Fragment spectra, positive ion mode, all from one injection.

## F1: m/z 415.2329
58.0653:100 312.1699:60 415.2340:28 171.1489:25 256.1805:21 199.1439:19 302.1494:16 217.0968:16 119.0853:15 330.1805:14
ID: Main product ions: 312.1699 C18H22N3O2+, 171.1489 C9H19N2O+, 58.0653 C3H8N+. Level 3: C22H30N4O4 | [M+H]+ | Tentoxin or isomer | CC(C)CC1NC(=O)C(C)N(C)C(=O)CNC(=O)C(=Cc2ccccc2)N(C)C1=O. Observed at 455 s.

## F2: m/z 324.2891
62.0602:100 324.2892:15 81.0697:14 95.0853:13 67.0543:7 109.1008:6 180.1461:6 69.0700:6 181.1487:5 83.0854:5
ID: Assigned ions: 109.1008 C8H13+, 95.0853 C7H11+, 81.0697 C6H9+, 69.0700 C5H9+, 67.0543 C5H7+, 62.0602 C2H8NO+. [M+H]+ of NAE 18:2, C20H37NO2. (p = 0.96). Observed at 454 s.

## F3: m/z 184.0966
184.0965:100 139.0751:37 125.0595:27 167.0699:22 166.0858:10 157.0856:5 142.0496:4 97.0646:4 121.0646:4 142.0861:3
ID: Likely formula C9H13NO3 ([M+H]+, ion C9H14NO3+). (p = 0.93). Observed at 474 s.
Possible structures for C9H13NO3 [M+H]+ (probability): 3-Aipta, CC(=O)C1=C(O)C(C(C)C)NC1=O (0.15); something else (0.85)

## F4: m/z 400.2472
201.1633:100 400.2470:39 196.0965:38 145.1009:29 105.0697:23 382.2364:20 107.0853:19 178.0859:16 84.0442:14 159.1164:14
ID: Assigned ions: 201.1633 C15H21+, 196.0965 C10H14NO3+, 145.1009 C11H13+, 105.0697 C8H9+. Tentative: Altersetin (C24H33NO4, [M+H]+), CC=CC=CC1C=CC2CC(C)CCC2C1(C)C(O)=C1C(=O)C(C(C)O)N=C1O, or a close isomer. Alternative with the same formula: CC=CC=CC1C=CC2CC(C)CCC2C1(C)C(=O)c1c(O)[nH]c(C(C)O)c1O. Class: Organoheterocyclic compounds / Pyrrolines. Observed at 448 s.

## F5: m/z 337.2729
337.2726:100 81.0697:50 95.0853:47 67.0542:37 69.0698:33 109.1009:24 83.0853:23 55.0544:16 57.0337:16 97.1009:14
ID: Fragments: 95.0853 C7H11+, 81.0697 C6H9+, 67.0542 C5H7+. Composition C21H37O3+; not identified further. (p = 1.00). Observed at 450 s.

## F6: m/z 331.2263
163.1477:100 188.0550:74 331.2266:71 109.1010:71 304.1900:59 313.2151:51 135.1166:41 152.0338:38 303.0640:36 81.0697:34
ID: Fragments: 313.2151 C21H29O2+, 163.1477 C12H19+, 109.1010 C8H13+. Composition C21H31O3+; not identified further. (p = 0.97). Observed at 453 s.

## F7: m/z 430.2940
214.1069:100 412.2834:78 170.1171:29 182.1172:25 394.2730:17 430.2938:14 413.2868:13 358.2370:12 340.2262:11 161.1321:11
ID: Peaks explained: 412.2834 C26H38NO3+, 214.1069 C10H16NO4+, 170.1171 C9H16NO2+. [M+H]+ of C26H39NO4; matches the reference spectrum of CCC(C)c1c(O)c(C(=O)C2C3C(C)CC(C)CC3C=CC2C2(C)OC2C)c(O)n1C. Observed at 445 s.

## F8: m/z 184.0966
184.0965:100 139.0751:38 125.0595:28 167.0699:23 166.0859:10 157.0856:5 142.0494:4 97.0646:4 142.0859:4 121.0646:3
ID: Main product ions: 167.0699 C9H11O3+, 166.0859 C9H12NO2+, 157.0856 C8H13O3+, 142.0494 C6H8NO3+, 139.0751 C8H11O2+, 125.0595 C7H9O2+. Likely formula C9H13NO3 ([M+H]+, ion C9H14NO3+). (p = 0.93). Observed at 442 s.
Possible structures for C9H13NO3 [M+H]+ (probability): 3-Aipta, CC(=O)C1=C(O)C(C(C)C)NC1=O (0.15); something else (0.85)

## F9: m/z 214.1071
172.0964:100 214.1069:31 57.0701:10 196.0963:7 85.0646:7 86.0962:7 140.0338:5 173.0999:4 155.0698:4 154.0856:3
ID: Main product ions: 172.0964 C8H14NO3+, 57.0701 C4H9+. Composition C10H16NO4+; not identified further. (p = 1.00). Observed at 467 s.

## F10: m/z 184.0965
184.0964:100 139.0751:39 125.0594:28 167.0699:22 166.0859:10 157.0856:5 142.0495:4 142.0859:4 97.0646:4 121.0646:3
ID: Fragment formulas: 167.0699 C9H11O3+, 139.0751 C8H11O2+, 125.0594 C7H9O2+. Likely formula C9H13NO3 ([M+H]+, ion C9H14NO3+). (p = 0.93). Observed at 452 s.
Possible structures for C9H13NO3 [M+H]+ (probability): 3-Aipta, CC(=O)C1=C(O)C(C(C)C)NC1=O (0.15); something else (0.85)

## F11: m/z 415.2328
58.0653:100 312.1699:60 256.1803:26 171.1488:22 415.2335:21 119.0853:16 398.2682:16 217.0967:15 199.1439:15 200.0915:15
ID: Assigned ions: 312.1699 C18H22N3O2+, 58.0653 C3H8N+. Formula C22H30N4O4, ion [M+H]+. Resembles Tentoxin (CC(C)CC1NC(=O)C(C)N(C)C(=O)CNC(=O)C(=Cc2ccccc2)N(C)C1=O) but not peak for peak; possibly an isomer. Class: Carboxylic acids and derivatives. Observed at 466 s.

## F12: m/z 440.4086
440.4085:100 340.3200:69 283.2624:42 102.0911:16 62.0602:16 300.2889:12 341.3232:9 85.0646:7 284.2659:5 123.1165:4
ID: Likely formula C27H53NO3 ([M+H]+, ion C27H54NO3+). Likely class: Fatty Acyls. (p = 0.98). Observed at 439 s.
Possible structures for C27H53NO3 [M+H]+ (probability): CCCCCCCCCCCCCCCC(=O)OCCN1C(C)(C)CC(O)CC1(C)C (in silico) (0.20); something else (0.80)

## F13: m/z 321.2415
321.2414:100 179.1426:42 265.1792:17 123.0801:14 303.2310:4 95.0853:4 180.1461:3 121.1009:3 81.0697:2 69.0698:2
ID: Fragment formulas: 303.2310 C20H31O2+, 265.1792 C16H25O3+, 179.1426 C12H19O+, 123.0801 C8H11O+. Composition C20H33O3+; not identified further. (p = 1.00). Observed at 458 s.

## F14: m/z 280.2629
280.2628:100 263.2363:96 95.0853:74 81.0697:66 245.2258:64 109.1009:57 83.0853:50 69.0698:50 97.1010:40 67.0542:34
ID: Main product ions: 263.2363 C18H31O+, 95.0853 C7H11+. Composition C18H34NO+; not identified further. Likely class: Fatty Acyls. (p = 1.00). Observed at 448 s.

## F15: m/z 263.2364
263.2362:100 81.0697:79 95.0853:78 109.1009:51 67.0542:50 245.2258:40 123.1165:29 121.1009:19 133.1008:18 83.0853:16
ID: Peaks explained: 109.1009 C8H13+, 95.0853 C7H11+, 81.0697 C6H9+, 67.0542 C5H7+. Composition C18H31O+; not identified further. Likely class: Fatty Acyls. (p = 1.00). Observed at 450 s.

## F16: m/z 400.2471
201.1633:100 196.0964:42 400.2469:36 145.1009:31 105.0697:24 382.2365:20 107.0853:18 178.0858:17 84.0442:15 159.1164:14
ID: The precursor loses H2O (water) to 382.2365. [M+H]+, C24H33NO4, CC=CC=CC1C=CC2CC(C)CCC2C1(C)C(O)=C1C(=O)C(C(C)O)N=C1O, Altersetin [level 2] Alternative with the same formula: CC=CC=CC1C=CC2CC(C)CCC2C1(C)C(=O)c1c(O)[nH]c(C(C)O)c1O. Observed at 459 s.

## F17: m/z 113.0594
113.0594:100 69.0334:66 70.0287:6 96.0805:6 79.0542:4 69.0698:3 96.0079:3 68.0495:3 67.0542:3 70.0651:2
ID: Assigned ions: 69.0698 C5H9+, 69.0334 C4H5O+. Composition C6H9O2+; not identified further. (p = 1.00). Observed at 444 s.
Possible structures for C6H10O3 [M+H-H2O]+ (probability): (Hydroxyethyl)methacrylate, C=C(C)C(=O)OCCO (0.39); something else (0.61)

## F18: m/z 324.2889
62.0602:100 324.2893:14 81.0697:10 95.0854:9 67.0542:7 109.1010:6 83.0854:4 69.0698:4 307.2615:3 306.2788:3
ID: Peaks explained: 95.0854 C7H11+, 81.0697 C6H9+, 62.0602 C2H8NO+. [M+H]+ of NAE 18:2, C20H37NO2. (p = 0.98). Observed at 443 s.

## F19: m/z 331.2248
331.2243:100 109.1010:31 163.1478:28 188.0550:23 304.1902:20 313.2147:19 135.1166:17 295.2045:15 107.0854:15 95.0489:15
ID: Peaks explained: 313.2147 C21H29O2+, 163.1478 C12H19+, 109.1010 C8H13+. Composition C21H31O3+; not identified further. (p = 0.97). Observed at 464 s.

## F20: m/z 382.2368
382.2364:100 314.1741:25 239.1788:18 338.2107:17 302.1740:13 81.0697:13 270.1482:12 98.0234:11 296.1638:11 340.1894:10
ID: Fragments: 338.2107 C22H28NO2+, 314.1741 C19H24NO3+, 302.1740 C18H24NO3+, 239.1788 C18H23+. Composition C24H32NO3+; not identified further. (p = 1.00). Observed at 446 s.

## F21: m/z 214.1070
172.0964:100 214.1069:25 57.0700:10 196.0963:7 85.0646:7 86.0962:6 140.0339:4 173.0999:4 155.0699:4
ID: Fragments: 196.0963 C10H14NO3+, 172.0964 C8H14NO3+, 85.0646 C5H9O+, 57.0700 C4H9+. Composition C10H16NO4+; not identified further. (p = 1.00). Observed at 445 s.

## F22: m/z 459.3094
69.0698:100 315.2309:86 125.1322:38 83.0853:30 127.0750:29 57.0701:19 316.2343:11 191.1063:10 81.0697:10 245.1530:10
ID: Peaks explained: 315.2309 C21H31O2+, 125.1322 C9H17+, 83.0853 C6H11+, 69.0698 C5H9+. Composition C28H43O5+; not identified further. (p = 0.98). Observed at 454 s.

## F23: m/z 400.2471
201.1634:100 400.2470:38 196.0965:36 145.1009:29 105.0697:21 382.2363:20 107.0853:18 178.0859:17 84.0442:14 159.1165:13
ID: Fragments: 382.2363 C24H32NO3+, 201.1634 C15H21+, 196.0965 C10H14NO3+, 145.1009 C11H13+, 107.0853 C8H11+, 105.0697 C8H9+. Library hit: Altersetin; C24H33NO4; [M+H]+; CC=CC=CC1C=CC2CC(C)CCC2C1(C)C(O)=C1C(=O)C(C(C)O)N=C1O. Ambiguous: CC=CC=CC1C=CC2CC(C)CCC2C1(C)C(=O)c1c(O)[nH]c(C(C)O)c1O fits too. Compound class: Organoheterocyclic compounds > Pyrrolines. Observed at 469 s.

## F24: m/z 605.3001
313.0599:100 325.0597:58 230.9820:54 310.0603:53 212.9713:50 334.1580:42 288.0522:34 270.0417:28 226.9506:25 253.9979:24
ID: No confident match or formula. Observed at 452 s.

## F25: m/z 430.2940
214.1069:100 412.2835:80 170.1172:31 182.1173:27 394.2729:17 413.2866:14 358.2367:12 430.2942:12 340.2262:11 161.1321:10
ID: Fragment formulas: 412.2835 C26H38NO3+, 214.1069 C10H16NO4+, 170.1172 C9H16NO2+. Level 2: C26H39NO4 | [M+H]+ | CCC(C)c1c(O)c(C(=O)C2C3C(C)CC(C)CC3C=CC2C2(C)OC2C)c(O)n1C A positional isomer or stereoisomer could give the same spectrum. Observed at 466 s.

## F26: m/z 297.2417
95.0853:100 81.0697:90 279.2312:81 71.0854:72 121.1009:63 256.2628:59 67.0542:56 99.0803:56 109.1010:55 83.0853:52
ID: Fragment formulas: 95.0853 C7H11+, 81.0697 C6H9+. Composition C18H33O3+; not identified further. (p = 1.00). Observed at 442 s.

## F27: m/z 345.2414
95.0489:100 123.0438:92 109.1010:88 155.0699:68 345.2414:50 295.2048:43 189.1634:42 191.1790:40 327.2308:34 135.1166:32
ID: Main product ions: 123.0438 C7H7O2+, 109.1010 C8H13+, 95.0489 C6H7O+. Composition C22H33O3+; not identified further. Likely class: Prenol lipids. (p = 1.00). Observed at 449 s.

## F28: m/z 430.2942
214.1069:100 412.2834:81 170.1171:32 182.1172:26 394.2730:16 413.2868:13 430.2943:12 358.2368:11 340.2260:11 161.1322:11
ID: Main product ions: 412.2834 C26H38NO3+, 394.2730 C26H36NO2+, 358.2368 C22H32NO3+, 214.1069 C10H16NO4+, 182.1172 C10H16NO2+, 170.1171 C9H16NO2+. C26H39NO4, [M+H]+, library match (level 2). SMILES CCC(C)c1c(O)c(C(=O)C2C3C(C)CC(C)CC3C=CC2C2(C)OC2C)c(O)n1C. Observed at 456 s.

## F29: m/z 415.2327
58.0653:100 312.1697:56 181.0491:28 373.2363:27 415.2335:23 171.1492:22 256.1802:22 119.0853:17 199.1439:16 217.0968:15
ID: Assigned ions: 312.1697 C18H22N3O2+, 58.0653 C3H8N+. [M+H]+ of C22H30N4O4. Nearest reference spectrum Tentoxin, CC(C)CC1NC(=O)C(C)N(C)C(=O)CNC(=O)C(=Cc2ccccc2)N(C)C1=O; the fit is partial, so an isomer is as likely. Observed at 444 s.

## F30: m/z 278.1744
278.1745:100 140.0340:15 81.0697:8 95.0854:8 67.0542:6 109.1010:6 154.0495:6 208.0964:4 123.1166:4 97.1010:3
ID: Assigned ions: 154.0495 C7H8NO3+, 140.0340 C6H6NO3+, 109.1010 C8H13+, 95.0854 C7H11+, 81.0697 C6H9+, 67.0542 C5H7+. Composition C16H24NO3+; not identified further. (p = 1.00). Observed at 464 s.

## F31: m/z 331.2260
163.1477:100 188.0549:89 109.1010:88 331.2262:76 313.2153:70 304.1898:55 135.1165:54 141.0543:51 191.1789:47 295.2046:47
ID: Composition C21H31O3+; not identified further. (p = 0.97). Observed at 441 s.

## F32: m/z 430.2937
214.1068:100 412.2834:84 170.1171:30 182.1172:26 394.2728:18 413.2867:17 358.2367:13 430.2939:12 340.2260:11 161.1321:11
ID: Losses: H2O (water) to 412.2834, H4O2 (two waters) to 394.2728. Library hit: CCC(C)c1c(O)c(C(=O)C2C3C(C)CC(C)CC3C=CC2C2(C)OC2C)c(O)n1C; C26H39NO4; [M+H]+. Observed at 477 s.

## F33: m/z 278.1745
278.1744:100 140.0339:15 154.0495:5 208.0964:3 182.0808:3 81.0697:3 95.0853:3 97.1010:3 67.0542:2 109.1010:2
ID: Peaks explained: 208.0964 C11H14NO3+, 154.0495 C7H8NO3+, 140.0339 C6H6NO3+. Composition C16H24NO3+; not identified further. (p = 1.00). Observed at 475 s.

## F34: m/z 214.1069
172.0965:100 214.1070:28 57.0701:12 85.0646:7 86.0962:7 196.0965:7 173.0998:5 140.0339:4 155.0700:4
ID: Fragment formulas: 172.0965 C8H14NO3+, 86.0962 C5H12N+, 85.0646 C5H9O+, 57.0701 C4H9+. Composition C10H16NO4+; not identified further. (p = 1.00). Observed at 456 s.

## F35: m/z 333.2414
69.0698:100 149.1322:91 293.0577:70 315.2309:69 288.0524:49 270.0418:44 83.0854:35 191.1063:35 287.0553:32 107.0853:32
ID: Peaks explained: 149.1322 C11H17+, 69.0698 C5H9+. Likely formula C21H32O3 ([M+H]+, ion C21H33O3+). (p = 0.90). Observed at 477 s.
Possible structures for C21H32O3 [M+H]+ (probability): Demethylincisterol A3, CC(C)C(C)C=CC(C)C1CCC2C3=CC(=O)OC3(O)CCC21C (0.27); Camphosterol A, CC(C=CC(C)C1CCC2C3=CC(=O)OC3CCC21C)C(C)CO (0.07); Fusariumin C, CCC(C)C(C)C=CC(C)C1CCC2=C(C(=O)O)C(=O)CCC21C (0.04); Fusosteride A, CC(C)C(C)C=CC(C)C1CCC2=C(CC(=O)O)C(=O)CCC21C (0.03); something else (0.59)

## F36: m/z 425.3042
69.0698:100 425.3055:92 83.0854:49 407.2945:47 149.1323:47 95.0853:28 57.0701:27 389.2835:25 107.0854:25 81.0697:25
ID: Assigned ions: 407.2945 C28H39O2+, 149.1323 C11H17+, 83.0854 C6H11+, 69.0698 C5H9+. Composition C28H41O3+; not identified further. Likely class: Steroids and steroid derivatives. (p = 1.00). Observed at 444 s.

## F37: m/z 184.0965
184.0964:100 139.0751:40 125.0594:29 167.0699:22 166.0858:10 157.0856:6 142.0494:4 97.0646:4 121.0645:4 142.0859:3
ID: Fragments: 139.0751 C8H11O2+, 125.0594 C7H9O2+. Likely formula C9H13NO3 ([M+H]+, ion C9H14NO3+). (p = 0.93). Observed at 463 s.
Possible structures for C9H13NO3 [M+H]+ (probability): 3-Aipta, CC(=O)C1=C(O)C(C(C)C)NC1=O (0.15); something else (0.85)

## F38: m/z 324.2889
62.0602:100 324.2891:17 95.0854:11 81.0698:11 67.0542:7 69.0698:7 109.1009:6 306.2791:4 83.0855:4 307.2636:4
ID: Fragment formulas: 95.0854 C7H11+, 81.0698 C6H9+, 62.0602 C2H8NO+. [M+H]+ of NAE 18:2, C20H37NO2. (p = 0.98). Observed at 470 s.

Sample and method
Source: Alternaria
Instrument: Q Exactive
Preparation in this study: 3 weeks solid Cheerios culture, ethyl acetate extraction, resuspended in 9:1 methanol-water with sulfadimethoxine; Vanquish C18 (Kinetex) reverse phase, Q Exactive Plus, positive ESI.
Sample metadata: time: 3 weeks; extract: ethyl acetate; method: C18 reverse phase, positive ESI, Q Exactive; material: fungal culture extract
Study: Chemical and Genetic Fungal Diversity
